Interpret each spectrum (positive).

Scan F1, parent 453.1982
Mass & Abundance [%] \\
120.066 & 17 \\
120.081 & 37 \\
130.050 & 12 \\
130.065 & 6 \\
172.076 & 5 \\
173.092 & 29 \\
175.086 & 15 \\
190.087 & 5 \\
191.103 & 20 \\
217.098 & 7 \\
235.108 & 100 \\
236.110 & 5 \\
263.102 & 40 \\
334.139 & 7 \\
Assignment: Likely formula C20H28N4O8 ([M+H]+, ion C20H29N4O8+). Likely class: Polypeptides. Elutes at 1.5 min.
Ranked candidates for C20H28N4O8 [M+H]+: CC(NC(=O)C(Cc1ccccc1)NC(=O)C(N)CC(=O)O)C(=O)NC(C(=O)O)C(C)O (in silico), p=20% | not listed, p=80%
Fragment ions: m/z 334.139 C16H20N3O5+ | m/z 263.102 C13H15N2O4+ | m/z 235.108 C12H15N2O3+ | m/z 217.098 C12H13N2O2+ | m/z 191.103 C7H15N2O4+ | m/z 190.087 C11H12NO2+ | m/z 175.086 C10H11N2O+ | m/z 173.092 C7H13N2O3+ | m/z 172.076 C11H10NO+ | m/z 130.065 C9H8N+ | m/z 130.050 C5H8NO3+ | m/z 120.081 C8H10N+ | m/z 120.066 C4H10NO3+

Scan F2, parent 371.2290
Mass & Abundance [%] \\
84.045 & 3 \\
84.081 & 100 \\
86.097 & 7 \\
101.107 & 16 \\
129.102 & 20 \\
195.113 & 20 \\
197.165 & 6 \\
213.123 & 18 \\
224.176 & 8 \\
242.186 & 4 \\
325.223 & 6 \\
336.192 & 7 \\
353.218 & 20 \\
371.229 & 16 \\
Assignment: Likely formula C17H30N4O5 ([M+H]+, ion C17H31N4O5+). Elutes at 2.0 min.
Ranked candidates for C17H30N4O5 [M+H]+: CC(C)CC1NC(=O)C(CCC(=O)O)NC(=O)C(CCCCN)NC1=O (in silico), p=7% | CC(C)CC1NC(=O)C(CCCCN)NC(=O)C(CCC(=O)O)NC1=O (in silico), p=6% | not listed, p=87%
Fragment ions: m/z 371.229 precursor | m/z 353.218 C17H29N4O4+ (loss of H2O) | m/z 336.192 C17H26N3O4+ (loss of H2O + NH3) | m/z 325.223 C16H29N4O3+ (loss of CH2O2) | m/z 242.186 C12H24N3O2+ | m/z 224.176 C12H22N3O+ | m/z 213.123 C10H17N2O3+ | m/z 197.165 C11H21N2O+ | m/z 195.113 C10H15N2O2+ | m/z 129.102 C6H13N2O+ | m/z 101.107 C5H13N2+ | m/z 86.097 C5H12N+ | m/z 84.081 C5H10N+

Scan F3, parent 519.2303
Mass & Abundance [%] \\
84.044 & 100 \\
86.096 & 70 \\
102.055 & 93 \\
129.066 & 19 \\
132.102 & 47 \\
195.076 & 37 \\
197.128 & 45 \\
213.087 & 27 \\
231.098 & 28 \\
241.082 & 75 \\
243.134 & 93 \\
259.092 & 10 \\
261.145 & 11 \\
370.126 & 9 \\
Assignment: Likely formula C21H34N4O11 ([M+H]+, ion C21H35N4O11+). Elutes at 1.7 min.
Ranked candidates for C21H34N4O11 [M+H]+: CC(C)CC(NC(=O)C(CCC(=O)O)NC(=O)C(CCC(=O)O)NC(=O)C(N)CCC(=O)O)C(=O)O (in silico), p=9% | CCC(C)C(NC(=O)C(CCC(=O)O)NC(=O)C(CCC(=O)O)NC(=O)C(N)CCC(=O)O)C(=O)O (in silico), p=6% | not listed, p=85%
Fragment ions: m/z 261.145 C11H21N2O5+ | m/z 259.092 C10H15N2O6+ | m/z 243.134 C11H19N2O4+ | m/z 241.082 C10H13N2O5+ | m/z 231.098 C9H15N2O5+ | m/z 213.087 C9H13N2O4+ | m/z 197.128 C10H17N2O2+ | m/z 195.076 C9H11N2O3+ | m/z 132.102 C6H14NO2+ | m/z 129.066 C5H9N2O2+ | m/z 102.055 C4H8NO2+ | m/z 86.096 C5H12N+ | m/z 84.044 C4H6NO+

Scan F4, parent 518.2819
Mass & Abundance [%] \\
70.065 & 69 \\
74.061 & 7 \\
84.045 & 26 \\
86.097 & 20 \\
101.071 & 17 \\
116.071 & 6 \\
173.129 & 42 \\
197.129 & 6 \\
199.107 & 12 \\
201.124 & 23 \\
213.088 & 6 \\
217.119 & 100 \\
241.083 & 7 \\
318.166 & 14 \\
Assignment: Likely formula C22H39N5O9 ([M+H]+, ion C22H40N5O9+). Likely class: Polypeptides. Elutes at 1.3 min.
Fragment ions: m/z 318.166 C13H24N3O6+ | m/z 241.083 C10H13N2O5+ | m/z 217.119 C9H17N2O4+ | m/z 201.124 C9H17N2O3+ | m/z 199.107 C9H15N2O3+ | m/z 197.129 C10H17N2O2+ | m/z 173.129 C8H17N2O2+ | m/z 116.071 C5H10NO2+ | m/z 101.071 C4H9N2O+ | m/z 86.097 C5H12N+ | m/z 84.045 C4H6NO+ | m/z 74.061 C3H8NO+ | m/z 70.065 C4H8N+

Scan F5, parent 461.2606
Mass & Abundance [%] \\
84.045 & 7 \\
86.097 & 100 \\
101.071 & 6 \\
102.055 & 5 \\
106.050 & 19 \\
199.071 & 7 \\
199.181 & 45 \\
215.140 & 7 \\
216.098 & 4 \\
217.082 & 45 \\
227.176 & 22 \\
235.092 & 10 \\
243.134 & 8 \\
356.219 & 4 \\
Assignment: Likely formula C20H36N4O8 ([M+H]+, ion C20H37N4O8+). Elutes at 1.2 min.
Fragment ions: m/z 243.134 C11H19N2O4+ | m/z 235.092 C8H15N2O6+ | m/z 227.176 C12H23N2O2+ | m/z 217.082 C8H13N2O5+ | m/z 216.098 C8H14N3O4+ | m/z 215.140 C10H19N2O3+ | m/z 199.181 C11H23N2O+ | m/z 199.071 C8H11N2O4+ | m/z 106.050 C3H8NO3+ | m/z 102.055 C4H8NO2+ | m/z 101.071 C4H9N2O+ | m/z 86.097 C5H12N+ | m/z 84.045 C4H6NO+

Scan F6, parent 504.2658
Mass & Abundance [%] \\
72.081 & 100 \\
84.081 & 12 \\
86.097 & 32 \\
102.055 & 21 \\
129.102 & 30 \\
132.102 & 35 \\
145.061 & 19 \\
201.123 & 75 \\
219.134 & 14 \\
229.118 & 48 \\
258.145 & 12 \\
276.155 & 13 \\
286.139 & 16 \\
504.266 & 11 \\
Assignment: Likely formula C21H37N5O9 ([M+H]+, ion C21H38N5O9+). Elutes at 1.8 min.
Ranked candidates for C21H37N5O9 [M+H]+: CC(C)CC(NC(=O)C(CO)NC(=O)CNC(=O)C(CCC(=O)O)NC(=O)C(N)C(C)C)C(=O)O (in silico), p=19% | not listed, p=81%
Fragment ions: m/z 504.266 precursor | m/z 286.139 C12H20N3O5+ | m/z 276.155 C11H22N3O5+ | m/z 258.145 C11H20N3O4+ | m/z 229.118 C10H17N2O4+ | m/z 219.134 C9H19N2O4+ | m/z 201.123 C9H17N2O3+ | m/z 145.061 C5H9N2O3+ | m/z 132.102 C6H14NO2+ | m/z 129.102 C6H13N2O+ | m/z 102.055 C4H8NO2+ | m/z 86.097 C5H12N+ | m/z 84.081 C5H10N+ | m/z 72.081 C4H10N+

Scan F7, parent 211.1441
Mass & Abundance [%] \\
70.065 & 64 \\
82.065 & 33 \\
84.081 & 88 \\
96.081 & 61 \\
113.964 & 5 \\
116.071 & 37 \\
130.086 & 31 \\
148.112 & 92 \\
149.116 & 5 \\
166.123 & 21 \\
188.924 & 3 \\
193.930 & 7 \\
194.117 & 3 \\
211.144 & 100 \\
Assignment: Ion formula C11H19N2O2+; adduct and structure open. Likely class: Carboxylic acids and derivatives. Elutes at 1.8 min.
Fragment ions: m/z 211.144 precursor | m/z 166.123 C10H16NO+ (loss of CH3NO) | m/z 148.112 C10H14N+ (loss of CH5NO2) | m/z 130.086 C6H12NO2+ (loss of C5H7N) | m/z 116.071 C5H10NO2+ (loss of C6H9N) | m/z 96.081 C6H10N+ | m/z 84.081 C5H10N+ | m/z 82.065 C5H8N+ | m/z 70.065 C4H8N+

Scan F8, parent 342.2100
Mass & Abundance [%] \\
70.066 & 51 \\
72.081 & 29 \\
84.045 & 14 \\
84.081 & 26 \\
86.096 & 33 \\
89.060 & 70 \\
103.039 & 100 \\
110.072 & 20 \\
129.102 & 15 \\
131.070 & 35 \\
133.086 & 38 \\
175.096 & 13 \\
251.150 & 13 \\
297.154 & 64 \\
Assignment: Ion formula C14H32NO8+; adduct and structure open. Elutes at 1.9 min.
Fragment ions: m/z 297.154 C12H25O8+ (loss of C2H7N) | m/z 175.096 C8H15O4+ | m/z 133.086 C6H13O3+ | m/z 131.070 C6H11O3+ | m/z 103.039 C4H7O3+ | m/z 89.060 C4H9O2+

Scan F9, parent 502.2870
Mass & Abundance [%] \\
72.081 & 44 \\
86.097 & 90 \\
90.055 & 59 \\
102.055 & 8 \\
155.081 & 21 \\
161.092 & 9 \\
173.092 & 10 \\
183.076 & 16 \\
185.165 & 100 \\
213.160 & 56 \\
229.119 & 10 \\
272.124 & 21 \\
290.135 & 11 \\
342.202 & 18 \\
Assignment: Likely formula C22H39N5O8 ([M+H]+, ion C22H40N5O8+). Elutes at 1.4 min.
Fragment ions: m/z 342.202 C16H28N3O5+ | m/z 290.135 C11H20N3O6+ | m/z 272.124 C11H18N3O5+ | m/z 229.119 C10H17N2O4+ | m/z 213.160 C11H21N2O2+ | m/z 185.165 C10H21N2O+ | m/z 183.076 C8H11N2O3+ | m/z 173.092 C7H13N2O3+ | m/z 161.092 C6H13N2O3+ | m/z 155.081 C7H11N2O2+ | m/z 102.055 C4H8NO2+ | m/z 90.055 C3H8NO2+ | m/z 86.097 C5H12N+ | m/z 72.081 C4H10N+

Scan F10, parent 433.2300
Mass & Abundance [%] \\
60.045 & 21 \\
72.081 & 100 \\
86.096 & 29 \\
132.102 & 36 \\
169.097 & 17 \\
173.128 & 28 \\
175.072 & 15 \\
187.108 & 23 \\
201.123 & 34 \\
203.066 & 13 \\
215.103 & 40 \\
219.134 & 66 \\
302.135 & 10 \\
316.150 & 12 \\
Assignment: Likely formula C18H32N4O8 ([M+H]+, ion C18H33N4O8+). Likely class: Polypeptides. Elutes at 1.8 min.
Ranked candidates for C18H32N4O8 [M+H]+: CC(C)CC(NC(=O)C(CO)NC(=O)C(CC(=O)O)NC(=O)C(N)C(C)C)C(=O)O (in silico), p=8% | CCC(C)C(NC(=O)C(CO)NC(=O)C(CC(=O)O)NC(=O)C(N)C(C)C)C(=O)O (in silico), p=4% | not listed, p=88%
Fragment ions: m/z 316.150 C13H22N3O6+ | m/z 302.135 C12H20N3O6+ | m/z 219.134 C9H19N2O4+ | m/z 215.103 C9H15N2O4+ | m/z 203.066 C7H11N2O5+ | m/z 201.123 C9H17N2O3+ | m/z 187.108 C8H15N2O3+ | m/z 175.072 C6H11N2O4+ | m/z 173.128 C8H17N2O2+ | m/z 169.097 C8H13N2O2+ | m/z 132.102 C6H14NO2+ | m/z 86.096 C5H12N+ | m/z 72.081 C4H10N+ | m/z 60.045 C2H6NO+

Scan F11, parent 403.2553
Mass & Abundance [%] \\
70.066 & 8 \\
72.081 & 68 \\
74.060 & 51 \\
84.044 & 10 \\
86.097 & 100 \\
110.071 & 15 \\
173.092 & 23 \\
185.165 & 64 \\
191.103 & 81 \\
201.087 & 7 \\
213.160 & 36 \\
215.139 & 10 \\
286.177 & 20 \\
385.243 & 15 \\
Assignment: Likely formula C18H34N4O6 ([M+H]+, ion C18H35N4O6+). Elutes at 1.5 min.
Fragment ions: m/z 385.243 C18H33N4O5+ (loss of H2O) | m/z 286.177 C13H24N3O4+ | m/z 215.139 C10H19N2O3+ | m/z 213.160 C11H21N2O2+ | m/z 201.087 C8H13N2O4+ | m/z 191.103 C7H15N2O4+ | m/z 185.165 C10H21N2O+ | m/z 173.092 C7H13N2O3+ | m/z 110.071 C5H8N3+ | m/z 86.097 C5H12N+ | m/z 84.044 C4H6NO+ | m/z 74.060 C3H8NO+ | m/z 72.081 C4H10N+ | m/z 70.066 C4H8N+

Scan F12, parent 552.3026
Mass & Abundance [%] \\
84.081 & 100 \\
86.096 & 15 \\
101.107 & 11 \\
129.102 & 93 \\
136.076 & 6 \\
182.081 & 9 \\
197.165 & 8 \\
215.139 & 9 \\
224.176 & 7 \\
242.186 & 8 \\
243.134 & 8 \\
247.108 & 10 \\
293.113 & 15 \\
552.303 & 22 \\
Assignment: Likely formula C26H41N5O8 ([M+H]+, ion C26H42N5O8+). Elutes at 2.0 min.
Ranked candidates for C26H41N5O8 [M+H]+: CC(C)CC(NC(=O)C(N)CCCCN)C(=O)NC(CCC(=O)O)C(=O)NC(Cc1ccc(O)cc1)C(=O)O (in silico), p=19% | CCC(C)C(NC(=O)C(N)CCCCN)C(=O)NC(CCC(=O)O)C(=O)NC(Cc1ccc(O)cc1)C(=O)O (in silico), p=3% | not listed, p=78%
Fragment ions: m/z 552.303 precursor | m/z 293.113 C14H17N2O5+ | m/z 247.108 C13H15N2O3+ | m/z 243.134 C11H19N2O4+ | m/z 242.186 C12H24N3O2+ | m/z 224.176 C12H22N3O+ | m/z 215.139 C10H19N2O3+ | m/z 197.165 C11H21N2O+ | m/z 182.081 C9H12NO3+ | m/z 136.076 C8H10NO+ | m/z 129.102 C6H13N2O+ | m/z 101.107 C5H13N2+ | m/z 86.096 C5H12N+ | m/z 84.081 C5H10N+

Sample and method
Species: Mus musculus
Mass spectrometer: Q Exactive
Sample: treatment: control (no sleep deprivation); extract: methanol-water (4:1); health: healthy; material: serum; strain: C57BL/6N; method: C18 reverse phase, positive mode, Q Exactive
Dataset: ONR Primary - plasma
Keywords: sleep, GNPS, plasma, metabolomics
